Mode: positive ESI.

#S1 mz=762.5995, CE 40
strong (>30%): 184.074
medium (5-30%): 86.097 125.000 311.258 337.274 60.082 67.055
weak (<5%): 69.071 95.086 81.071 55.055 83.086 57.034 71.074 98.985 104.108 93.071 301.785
Lipid PC 34:0 (C42H84NO8P, [M+H]+); chains and positions are not fixed. (p = 0.92). Elutes at 3.9 min.
Peaks: 184.074: C5H15NO4P+ | 125.000: C2H6O4P+ | 95.086: C7H11+ | 86.097: C5H12N+ | 81.071: C6H9+ | 69.071: C5H9+ | 67.055: C5H7+ | 60.082: C3H10N+ | 55.055: C4H7+

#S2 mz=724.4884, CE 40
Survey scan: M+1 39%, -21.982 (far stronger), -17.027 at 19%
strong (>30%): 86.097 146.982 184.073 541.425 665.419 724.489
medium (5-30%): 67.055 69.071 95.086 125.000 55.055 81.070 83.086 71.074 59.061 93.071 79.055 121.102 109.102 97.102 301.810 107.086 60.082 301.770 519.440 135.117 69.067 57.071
Lipid PC 30:2 (C38H72NO8P, [M+Na]+); chains and positions are not fixed. (p = 0.97). Elutes at 4.0 min.
Peaks: 724.489: C38H72NNaO8P+ precursor | 665.419: C35H63NaO8P+ (C3H9N lost) | 519.440: C31H60NaO4+ | 146.982: C2H5NaO4P+ | 135.117: C10H15+ | 121.102: C9H13+ | 109.102: C8H13+ | 107.086: C8H11+ | 97.102: C7H13+ | 95.086: C7H11+ | 93.071: C7H9+ | 86.097: C5H12N+ | 83.086: C6H11+ | 81.070: C6H9+ | 79.055: C6H7+ | 69.071: C5H9+ | 67.055: C5H7+ | 60.082: C3H10N+ | 57.071: C4H9+ | 55.055: C4H7+

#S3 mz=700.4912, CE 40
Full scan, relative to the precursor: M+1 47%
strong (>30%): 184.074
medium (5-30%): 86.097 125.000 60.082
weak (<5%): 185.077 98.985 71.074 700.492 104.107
PC 30:3, C38H70NO8P, [M+H]+; phosphatidylcholine by its class-specific fragments. Elutes at 4.0 min.
Peaks: 700.492: C38H71NO8P+ precursor | 184.074: C5H15NO4P+ | 125.000: C2H6O4P+ | 86.097: C5H12N+ | 60.082: C3H10N+

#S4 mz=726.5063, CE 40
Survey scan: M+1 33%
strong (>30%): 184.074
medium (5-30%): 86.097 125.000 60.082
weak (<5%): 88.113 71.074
[M+H]+ of PC 32:4, C40H72NO8P (rule-based lipid annotation). Elutes at 3.9 min.
Peaks: 184.074: C5H15NO4P+ | 125.000: C2H6O4P+ | 86.097: C5H12N+ | 60.082: C3H10N+

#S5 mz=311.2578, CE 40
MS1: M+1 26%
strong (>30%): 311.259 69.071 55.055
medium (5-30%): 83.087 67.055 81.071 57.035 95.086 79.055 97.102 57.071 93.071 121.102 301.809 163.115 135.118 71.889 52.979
Ion formula C19H35O3+; adduct and structure open. Class: Glycerolipids. Possibly formed in the source. (p = 1.00). Elutes at 3.9 min.
Peaks: 311.259: C19H35O3+ precursor | 135.118: C10H15+ | 121.102: C9H13+ | 97.102: C7H13+ | 95.086: C7H11+ | 93.071: C7H9+ | 83.087: C6H11+ | 81.071: C6H9+ | 79.055: C6H7+ | 69.071: C5H9+ | 67.055: C5H7+ | 57.071: C4H9+ | 57.035: C3H5O+ | 55.055: C4H7+

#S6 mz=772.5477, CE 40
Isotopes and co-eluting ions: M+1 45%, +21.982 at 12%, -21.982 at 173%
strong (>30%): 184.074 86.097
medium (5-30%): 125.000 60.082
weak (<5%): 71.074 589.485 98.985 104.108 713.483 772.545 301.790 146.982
Ion formula C40H80NNaO9P+; adduct and structure open. Another ion of the same compound would help confirm this. (p = 0.94). Elutes at 3.9 min.
Peaks: 772.545: C40H80NNaO9P+ precursor | 86.097: C5H12N+ | 60.082: C3H10N+

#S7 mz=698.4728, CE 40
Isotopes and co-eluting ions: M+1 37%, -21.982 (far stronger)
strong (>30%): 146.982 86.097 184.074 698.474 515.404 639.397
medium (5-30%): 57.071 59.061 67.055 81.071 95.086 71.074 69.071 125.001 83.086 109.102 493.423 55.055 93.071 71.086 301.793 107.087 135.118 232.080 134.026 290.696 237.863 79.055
Likely formula C36H70NO8P ([M+Na]+, ion C36H70NNaO8P+). Class: Glycerophospholipids. (p = 0.95). Elutes at 3.9 min.
Peaks: 698.474: C36H70NNaO8P+ precursor | 146.982: C2H5NaO4P+ | 135.118: C10H15+ | 109.102: C8H13+ | 107.087: C8H11+ | 95.086: C7H11+ | 93.071: C7H9+ | 86.097: C5H12N+ | 83.086: C6H11+ | 81.071: C6H9+ | 79.055: C6H7+ | 71.086: C5H11+ | 69.071: C5H9+ | 67.055: C5H7+ | 57.071: C4H9+ | 55.055: C4H7+

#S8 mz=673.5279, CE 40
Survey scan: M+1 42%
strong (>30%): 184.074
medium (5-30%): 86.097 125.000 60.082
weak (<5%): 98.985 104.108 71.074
SM 32:2;O2, C37H73N2O6P, [M+H]+; sphingomyelin by its class-specific fragments. Elutes at 3.9 min.
Peaks: 184.074: C5H15NO4P+ | 125.000: C2H6O4P+ | 86.097: C5H12N+ | 60.082: C3H10N+

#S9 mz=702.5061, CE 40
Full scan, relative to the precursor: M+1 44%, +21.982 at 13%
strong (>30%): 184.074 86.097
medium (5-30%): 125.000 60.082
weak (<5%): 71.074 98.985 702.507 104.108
Fragments are those of a phosphatidylcholine. Mass fits PC 30:2, C38H72NO8P, as [M+H]+. Elutes at 4.0 min.
Peaks: 702.507: C38H73NO8P+ precursor | 184.074: C5H15NO4P+ | 125.000: C2H6O4P+ | 86.097: C5H12N+ | 60.082: C3H10N+

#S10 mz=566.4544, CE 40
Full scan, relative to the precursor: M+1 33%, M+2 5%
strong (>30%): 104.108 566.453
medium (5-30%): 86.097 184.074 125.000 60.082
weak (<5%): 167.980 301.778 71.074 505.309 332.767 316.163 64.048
Ion formula C30H65NO6P+; adduct and structure open. Class: Glycerophospholipids. (p = 1.00). Elutes at 3.9 min.
Peaks: 566.453: C30H65NO6P+ precursor | 184.074: C5H15NO4P+ | 125.000: C2H6O4P+ | 104.108: C5H14NO+ | 86.097: C5H12N+ | 60.082: C3H10N+

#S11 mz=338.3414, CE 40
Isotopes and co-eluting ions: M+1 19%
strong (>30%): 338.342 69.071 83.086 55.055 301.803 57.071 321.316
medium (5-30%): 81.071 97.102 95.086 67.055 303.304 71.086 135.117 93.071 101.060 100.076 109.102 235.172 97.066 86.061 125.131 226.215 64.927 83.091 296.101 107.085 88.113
Ion formula C22H44NO+; adduct and structure open. (p = 1.00). Elutes at 4.0 min.
Peaks: 338.342: C22H44NO+ precursor | 321.316: C22H41O+ (NH3 lost) | 109.102: C8H13+ | 107.085: C8H11+ | 100.076: C5H10NO+ | 97.102: C7H13+ | 97.066: C6H9O+ | 95.086: C7H11+ | 93.071: C7H9+ | 88.113: C5H14N+ | 86.061: C4H8NO+ | 83.086: C6H11+ | 81.071: C6H9+ | 71.086: C5H11+ | 69.071: C5H9+ | 67.055: C5H7+ | 57.071: C4H9+ | 55.055: C4H7+

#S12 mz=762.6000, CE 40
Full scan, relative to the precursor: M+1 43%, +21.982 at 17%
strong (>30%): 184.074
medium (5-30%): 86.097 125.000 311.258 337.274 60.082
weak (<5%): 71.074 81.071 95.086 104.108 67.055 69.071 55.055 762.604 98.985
Lipid: PC 34:0 (C42H84NO8P, [M+H]+). Elutes at 4.0 min.
Peaks: 762.604: C42H85NO8P+ precursor | 184.074: C5H15NO4P+ | 125.000: C2H6O4P+ | 86.097: C5H12N+ | 60.082: C3H10N+

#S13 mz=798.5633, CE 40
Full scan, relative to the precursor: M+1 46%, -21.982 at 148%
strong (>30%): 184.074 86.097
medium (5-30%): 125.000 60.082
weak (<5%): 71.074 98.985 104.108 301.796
Lipid PC 36:4;O (C44H80NO9P, [M+H]+); chains and positions are not fixed. (p = 0.95). Elutes at 4.0 min.
Peaks: 184.074: C5H15NO4P+ | 125.000: C2H6O4P+ | 86.097: C5H12N+ | 60.082: C3H10N+

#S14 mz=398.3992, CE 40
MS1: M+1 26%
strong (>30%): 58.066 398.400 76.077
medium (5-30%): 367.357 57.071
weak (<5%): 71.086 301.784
Level 3: related to the [M+H]+ ion of a known compound, CCCCCCCCCCCCCCCCCCCCCC(=O)NCCCC(=O)O, with -CO (-27.9949 Da). Ion C25H52NO2+, neutral C25H51NO2. The formula is firmer than the structure. Elutes at 3.9 min.
Peaks: 398.400: C25H52NO2+ precursor | 76.077: C3H10NO+ | 71.086: C5H11+ | 58.066: C3H8N+ | 57.071: C4H9+

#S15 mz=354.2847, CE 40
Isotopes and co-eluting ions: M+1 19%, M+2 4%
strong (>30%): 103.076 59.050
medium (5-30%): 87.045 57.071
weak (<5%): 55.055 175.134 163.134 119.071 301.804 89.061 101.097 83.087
Likely formula C17H36O6 ([M+NH4]+, ion C17H40NO6+). (p = 0.95). Elutes at 3.9 min.
Peaks: 103.076: C5H11O2+ | 87.045: C4H7O2+ | 59.050: C3H7O+ | 57.071: C4H9+ | 55.055: C4H7+
Structure candidates for C17H36O6 [M+NH4]+, most likely first: CCCCOCCOCCOCOCCOCCOCCCC (0.38) | something else (0.62)

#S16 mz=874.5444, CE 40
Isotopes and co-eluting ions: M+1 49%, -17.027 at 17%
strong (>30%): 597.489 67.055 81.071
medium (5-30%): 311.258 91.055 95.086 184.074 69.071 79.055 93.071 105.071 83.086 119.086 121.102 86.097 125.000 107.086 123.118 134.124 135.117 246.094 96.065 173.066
Ion formula C45H81NO13P+; adduct and structure open. Class: Glycerophospholipids. (p = 0.96). Elutes at 4.0 min.
Peaks: 184.074: C5H15NO4P+ | 135.117: C10H15+ | 125.000: C2H6O4P+ | 123.118: C9H15+ | 121.102: C9H13+ | 119.086: C9H11+ | 107.086: C8H11+ | 105.071: C8H9+ | 95.086: C7H11+ | 93.071: C7H9+ | 91.055: C7H7+ | 83.086: C6H11+ | 81.071: C6H9+ | 79.055: C6H7+ | 69.071: C5H9+ | 67.055: C5H7+

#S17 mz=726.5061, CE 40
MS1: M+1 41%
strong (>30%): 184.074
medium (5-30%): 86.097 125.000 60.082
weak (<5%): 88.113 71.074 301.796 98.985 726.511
Level 3: PC 32:4 | C40H72NO8P | [M+H]+. Elutes at 4.0 min.
Peaks: 726.511: C40H73NO8P+ precursor | 184.074: C5H15NO4P+ | 125.000: C2H6O4P+ | 86.097: C5H12N+ | 60.082: C3H10N+

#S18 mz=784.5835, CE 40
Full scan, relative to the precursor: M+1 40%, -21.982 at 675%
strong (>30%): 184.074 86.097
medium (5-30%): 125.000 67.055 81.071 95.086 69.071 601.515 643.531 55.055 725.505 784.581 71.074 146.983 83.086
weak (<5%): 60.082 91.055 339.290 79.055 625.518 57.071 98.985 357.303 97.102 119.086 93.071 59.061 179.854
Ion formula C42H84NNaO8P+; adduct and structure open. Class: Glycerophospholipids. Another ion of the same compound would help confirm this. (p = 0.93). Elutes at 4.0 min.
Peaks: 784.581: C42H84NNaO8P+ precursor | 339.290: C19H40NaO3+ | 146.983: C2H5NaO4P+ | 95.086: C7H11+ | 91.055: C7H7+ | 86.097: C5H12N+ | 83.086: C6H11+ | 81.071: C6H9+ | 79.055: C6H7+ | 69.071: C5H9+ | 67.055: C5H7+ | 60.082: C3H10N+ | 55.055: C4H7+

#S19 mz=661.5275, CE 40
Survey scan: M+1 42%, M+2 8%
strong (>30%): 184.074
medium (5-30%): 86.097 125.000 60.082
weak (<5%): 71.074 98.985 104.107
Level 3: SM 31:1;O2 | C36H73N2O6P | [M+H]+. Sum composition; the individual chains are not resolved. Elutes at 4.0 min.
Peaks: 184.074: C5H15NO4P+ | 125.000: C2H6O4P+ | 86.097: C5H12N+ | 60.082: C3H10N+

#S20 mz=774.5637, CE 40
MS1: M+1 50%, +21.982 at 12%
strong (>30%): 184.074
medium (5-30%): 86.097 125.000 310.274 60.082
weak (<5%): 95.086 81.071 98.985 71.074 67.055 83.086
Ion formula C42H81NO9P+; adduct and structure open. (p = 0.95). Elutes at 4.0 min.
Peaks: 184.074: C5H15NO4P+ | 125.000: C2H6O4P+ | 86.097: C5H12N+ | 60.082: C3H10N+

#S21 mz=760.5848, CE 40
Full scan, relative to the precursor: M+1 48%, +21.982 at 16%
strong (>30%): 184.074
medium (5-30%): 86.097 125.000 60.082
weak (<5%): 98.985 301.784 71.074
Level 3: PC 34:1 | C42H82NO8P | [M+H]+. Elutes at 3.9 min.
Peaks: 184.074: C5H15NO4P+ | 125.000: C2H6O4P+ | 86.097: C5H12N+ | 60.082: C3H10N+

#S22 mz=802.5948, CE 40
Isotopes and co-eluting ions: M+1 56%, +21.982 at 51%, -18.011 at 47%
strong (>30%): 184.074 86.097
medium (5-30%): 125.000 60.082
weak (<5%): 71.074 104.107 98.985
Lipid PC 36:2;O (C44H84NO9P, [M+H]+); chains and positions are not fixed. (p = 0.93). Elutes at 3.9 min.
Peaks: 184.074: C5H15NO4P+ | 125.000: C2H6O4P+ | 86.097: C5H12N+ | 60.082: C3H10N+

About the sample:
Sample origin: Homo sapiens
Instrument: Thermo Q Exactive HF hybrid Orbitrap
This injection: time: 4 days; strain: A549; material: A549 cells; treatment: mock infection (DMEM only)
Study: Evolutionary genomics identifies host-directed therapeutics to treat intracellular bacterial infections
